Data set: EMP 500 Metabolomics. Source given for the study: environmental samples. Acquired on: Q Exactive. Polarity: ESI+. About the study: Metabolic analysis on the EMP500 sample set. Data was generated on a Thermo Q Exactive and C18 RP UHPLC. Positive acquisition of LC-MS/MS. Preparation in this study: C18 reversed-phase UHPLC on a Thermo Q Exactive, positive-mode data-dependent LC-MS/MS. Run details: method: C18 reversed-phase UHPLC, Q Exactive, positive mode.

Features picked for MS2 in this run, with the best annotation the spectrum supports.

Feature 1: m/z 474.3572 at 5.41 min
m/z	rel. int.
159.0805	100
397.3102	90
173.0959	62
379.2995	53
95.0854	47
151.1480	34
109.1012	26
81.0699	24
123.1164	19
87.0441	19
Fragment formulas: 397.3102 C27H41O2+, 173.0959 C12H13O+, 159.0805 C11H11O+. Ion C29H48NO4+, likely [M+NH4]+ of C29H44O4; structure open. Estimated probability 0.98.
Structure candidates for C29H44O4 [M+NH4]+, most likely first: CCC1(C)CCCC2(C)C1CCC1(C)C2CC(OC(C)=O)C23CC(O)C2C(C(C)=O)=CCC13 (35%) | something else (65%)

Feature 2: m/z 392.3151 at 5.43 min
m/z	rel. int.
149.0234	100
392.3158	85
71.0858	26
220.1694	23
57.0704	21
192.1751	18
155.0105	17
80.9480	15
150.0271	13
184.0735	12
Assigned ions: 220.1694 C14H22NO+, 149.0234 C8H5O3+, 71.0858 C5H11+. Composition C24H42NO3+; not identified further. Estimated probability 0.98.

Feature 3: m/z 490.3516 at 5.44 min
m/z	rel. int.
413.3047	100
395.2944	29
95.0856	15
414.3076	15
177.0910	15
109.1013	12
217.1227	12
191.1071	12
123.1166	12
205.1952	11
Fragment formulas: 413.3047 C27H41O3+, 395.2944 C27H39O2+. Composition C29H48NO5+; not identified further. Estimated probability 1.00.

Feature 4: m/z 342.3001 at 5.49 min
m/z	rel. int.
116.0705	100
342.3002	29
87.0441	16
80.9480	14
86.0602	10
Ion formula probably C20H40NO3+. This ion alone may not settle the call. Estimated probability 0.63.

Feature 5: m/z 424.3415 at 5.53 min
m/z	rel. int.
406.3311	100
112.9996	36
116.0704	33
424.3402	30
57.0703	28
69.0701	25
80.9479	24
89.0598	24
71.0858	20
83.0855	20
Fragment formulas: 406.3311 C25H44NO3+, 116.0704 C5H10NO2+. Composition C25H46NO4+; not identified further. Estimated probability 0.95.

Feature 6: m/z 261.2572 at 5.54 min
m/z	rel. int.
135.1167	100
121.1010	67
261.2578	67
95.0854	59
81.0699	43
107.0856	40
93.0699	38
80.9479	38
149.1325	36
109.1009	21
Peaks explained: 135.1167 C10H15+, 121.1010 C9H13+, 95.0854 C7H11+, 81.0699 C6H9+. Composition C19H33+; not identified further. Estimated probability 1.00.

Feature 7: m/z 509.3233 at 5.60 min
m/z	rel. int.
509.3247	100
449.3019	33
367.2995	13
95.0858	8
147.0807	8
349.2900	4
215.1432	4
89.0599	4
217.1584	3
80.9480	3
Fragments: 449.3019 C28H42NaO3+, 367.2995 C26H39O+. Ion C30H46NaO5+, likely [M+Na]+ of C30H46O5; structure open. Estimated probability 0.95.

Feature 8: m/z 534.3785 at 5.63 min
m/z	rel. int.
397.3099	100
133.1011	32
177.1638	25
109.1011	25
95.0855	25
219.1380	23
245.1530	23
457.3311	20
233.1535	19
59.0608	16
Assigned ions: 397.3099 C27H41O2+, 177.1638 C13H21+, 133.1011 C10H13+. Composition C31H52NO6+; not identified further. Estimated probability 1.00.

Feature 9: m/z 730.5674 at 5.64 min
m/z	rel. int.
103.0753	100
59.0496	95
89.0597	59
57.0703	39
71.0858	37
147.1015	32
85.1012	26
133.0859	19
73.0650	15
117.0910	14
Peaks explained: 103.0753 C5H11O2+, 59.0496 C3H7O+. Ion C37H80NO12+, likely [M+NH4]+ of C37H76O12; structure open. Estimated probability 0.91.
Structure candidates for C37H76O12 [M+NH4]+, most likely first: CCCCCCCCCCCCCCOCCOCCOCCOCCOCCOCCOCCOCCOCCOCCOCCOC (in silico) (19%) | CCCCCCCCCCCCCCCOCCOCCOCCOCCOCCOCCOCCOCCOCCOCCOCCO (5%) | something else (76%)

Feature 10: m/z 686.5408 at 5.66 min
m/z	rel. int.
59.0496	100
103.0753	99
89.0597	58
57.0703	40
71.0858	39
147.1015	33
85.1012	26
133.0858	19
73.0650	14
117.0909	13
Assigned ions: 103.0753 C5H11O2+, 89.0597 C4H9O2+, 59.0496 C3H7O+, 57.0703 C4H9+. Ion C35H76NO11+, likely [M+NH4]+ of C35H72O11; structure open. Estimated probability 0.99.
Structure candidates for C35H72O11 [M+NH4]+, most likely first: CCCCCCCCCCCCCCOCCOCCOCCOCCOCCOCCOCCOCCOCCOCCOC (in silico) (19%) | CCCCCCCCCCCCCCCOCCOCCOCCOCCOCCOCCOCCOCCOCCOCCO (5%) | something else (76%)

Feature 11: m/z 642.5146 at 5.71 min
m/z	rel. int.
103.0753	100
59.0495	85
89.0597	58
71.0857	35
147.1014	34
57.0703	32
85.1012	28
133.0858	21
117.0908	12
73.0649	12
Main product ions: 103.0753 C5H11O2+, 59.0495 C3H7O+. Ion C33H72NO10+, likely [M+NH4]+ of C33H68O10; structure open. Class: Organooxygen compounds. Estimated probability 0.94.
Structure candidates for C33H68O10 [M+NH4]+, most likely first: CCCCCCCCCCCCCCOCCOCCOCCOCCOCCOCCOCCOCCOCCOC (in silico) (22%) | something else (78%)

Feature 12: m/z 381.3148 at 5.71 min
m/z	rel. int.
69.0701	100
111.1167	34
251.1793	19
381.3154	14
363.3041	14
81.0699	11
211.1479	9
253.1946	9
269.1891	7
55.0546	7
Main product ions: 251.1793 C19H23+, 111.1167 C8H15+, 69.0701 C5H9+. Composition C27H41O+; not identified further. Estimated probability 1.00.

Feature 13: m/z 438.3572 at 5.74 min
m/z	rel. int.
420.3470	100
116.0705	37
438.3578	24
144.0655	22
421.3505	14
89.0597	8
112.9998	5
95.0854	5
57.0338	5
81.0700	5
Peaks explained: 420.3470 C26H46NO3+, 144.0655 C6H10NO3+, 116.0705 C5H10NO2+, 95.0854 C7H11+. Composition C26H48NO4+; not identified further. Estimated probability 0.99.

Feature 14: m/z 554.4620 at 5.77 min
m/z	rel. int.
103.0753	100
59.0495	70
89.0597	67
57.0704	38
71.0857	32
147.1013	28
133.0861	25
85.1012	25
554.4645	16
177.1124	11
Fragment formulas: 103.0753 C5H11O2+, 59.0495 C3H7O+, 57.0704 C4H9+. Ion C29H64NO8+, likely [M+NH4]+ of C29H60O8; structure open. Class: Organooxygen compounds. Estimated probability 0.99.
Structure candidates for C29H60O8 [M+NH4]+, most likely first: CCCCCCCCCCCCCCOCCOCCOCCOCCOCCOCCOCCOC (in silico) (19%) | CCCCCCCCCCCCCCOCC(C)OCCOCCOCCOCCOCCOCCO (4%) | something else (77%)

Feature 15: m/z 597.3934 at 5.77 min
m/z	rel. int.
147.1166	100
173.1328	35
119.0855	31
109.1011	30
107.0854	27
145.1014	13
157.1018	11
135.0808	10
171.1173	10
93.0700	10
Assigned ions: 173.1328 C13H17+, 147.1166 C11H15+, 119.0855 C9H11+. Composition C40H53O4+; not identified further. Estimated probability 1.00.

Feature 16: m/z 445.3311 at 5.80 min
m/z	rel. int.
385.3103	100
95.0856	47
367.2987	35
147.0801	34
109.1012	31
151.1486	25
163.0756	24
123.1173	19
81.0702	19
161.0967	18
Fragment formulas: 385.3103 C26H41O2+, 367.2987 C26H39O+, 147.0801 C10H11O+, 95.0856 C7H11+. Composition C28H45O4+; not identified further. Estimated probability 1.00.

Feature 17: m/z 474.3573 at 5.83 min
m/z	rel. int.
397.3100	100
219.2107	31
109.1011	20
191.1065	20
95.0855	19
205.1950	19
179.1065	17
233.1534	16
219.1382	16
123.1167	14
Peaks explained: 397.3100 C27H41O2+, 219.2107 C16H27+, 191.1065 C12H15O2+, 109.1011 C8H13+. Composition C29H48NO4+; not identified further. Estimated probability 1.00.

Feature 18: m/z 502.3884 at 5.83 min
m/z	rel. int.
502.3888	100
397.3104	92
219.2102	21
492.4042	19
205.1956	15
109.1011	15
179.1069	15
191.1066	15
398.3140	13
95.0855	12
Main product ions: 397.3104 C27H41O2+, 219.2102 C16H27+, 205.1956 C15H25+, 191.1066 C12H15O2+, 179.1069 C11H15O2+, 109.1011 C8H13+. Ion C31H52NO4+, likely [M+NH4]+ of C31H48O4; structure open. Estimated probability 0.97.
Structure candidates for C31H48O4 [M+NH4]+, most likely first: CCCC(=O)OC1CC2C3(C)CCCC(C)(CC)C3CCC2(C)C2CCC3=C(C(=O)OC3C)C12C (in silico) (12%) | something else (88%)

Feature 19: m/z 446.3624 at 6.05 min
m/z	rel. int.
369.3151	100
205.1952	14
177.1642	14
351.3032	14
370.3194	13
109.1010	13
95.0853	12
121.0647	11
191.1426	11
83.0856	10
Fragments: 369.3151 C26H41O+, 205.1952 C15H25+. Ion C28H48NO3+, likely [M+NH4]+ of C28H44O3; structure open. Estimated probability 0.96.
Structure candidates for C28H44O3 [M+NH4]+, most likely first: CCC1(C)CCCC2(C)C1CCC1(C)C3CC=C(C(C)=O)CC3(C)C(OC(C)=O)CC21 (19%) | something else (81%)

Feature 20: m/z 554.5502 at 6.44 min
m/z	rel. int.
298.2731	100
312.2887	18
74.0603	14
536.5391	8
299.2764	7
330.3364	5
Peaks explained: 536.5391 C35H70NO2+, 312.2887 C19H38NO2+, 298.2731 C18H36NO2+, 74.0603 C3H8NO+. Ion C35H72NO3+, likely [M+H]+ of C35H71NO3; structure open. Estimated probability 0.93.

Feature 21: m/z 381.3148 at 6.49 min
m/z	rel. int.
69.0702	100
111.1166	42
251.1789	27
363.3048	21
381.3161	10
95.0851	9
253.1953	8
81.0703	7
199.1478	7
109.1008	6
Assigned ions: 363.3048 C27H39+, 253.1953 C19H25+, 251.1789 C19H23+, 111.1166 C8H15+, 95.0851 C7H11+, 69.0702 C5H9+. Composition C27H41O+; not identified further. Estimated probability 0.99.

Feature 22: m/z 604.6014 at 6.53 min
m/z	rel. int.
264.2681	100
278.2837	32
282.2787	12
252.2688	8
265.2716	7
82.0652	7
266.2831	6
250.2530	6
Fragments: 278.2837 C19H36N+, 264.2681 C18H34N+. Fragments are those of a ceramide. Mass fits Cer 40:1;O2, C40H79NO3, as [M+H-H2O]+.

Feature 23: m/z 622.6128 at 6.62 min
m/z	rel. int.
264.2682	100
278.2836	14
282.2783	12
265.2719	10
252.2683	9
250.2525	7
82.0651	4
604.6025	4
Assigned ions: 282.2783 C18H36NO+, 278.2836 C19H36N+, 264.2682 C18H34N+, 252.2683 C17H34N+, 250.2525 C17H32N+, 82.0651 C5H8N+. ceramide; Cer 18:1;O2/22:0; C40H79NO3; [M+H]+.

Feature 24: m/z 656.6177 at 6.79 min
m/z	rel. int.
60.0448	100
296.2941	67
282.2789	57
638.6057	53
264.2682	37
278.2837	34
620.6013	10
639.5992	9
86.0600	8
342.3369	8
Assigned ions: 296.2941 C19H38NO+, 282.2789 C18H36NO+, 60.0448 C2H6NO+. Ion C40H82NO5+, likely [M+H]+ of C40H81NO5; structure open. Estimated probability 0.96.

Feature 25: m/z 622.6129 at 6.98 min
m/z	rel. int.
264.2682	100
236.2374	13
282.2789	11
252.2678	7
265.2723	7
Peaks explained: 282.2789 C18H36NO+, 264.2682 C18H34N+, 236.2374 C16H30N+. Fragments are those of a ceramide. Mass fits Cer 18:1;O2/22:0, C40H79NO3, as [M+H]+.

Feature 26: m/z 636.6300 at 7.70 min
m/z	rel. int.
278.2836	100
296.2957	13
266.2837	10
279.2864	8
Peaks explained: 296.2957 C19H38NO+, 278.2836 C19H36N+, 266.2837 C18H36N+. Ion C41H82NO3+, likely [M+H]+ of C41H81NO3; structure open. Class: Sphingolipids. Estimated probability 0.94.
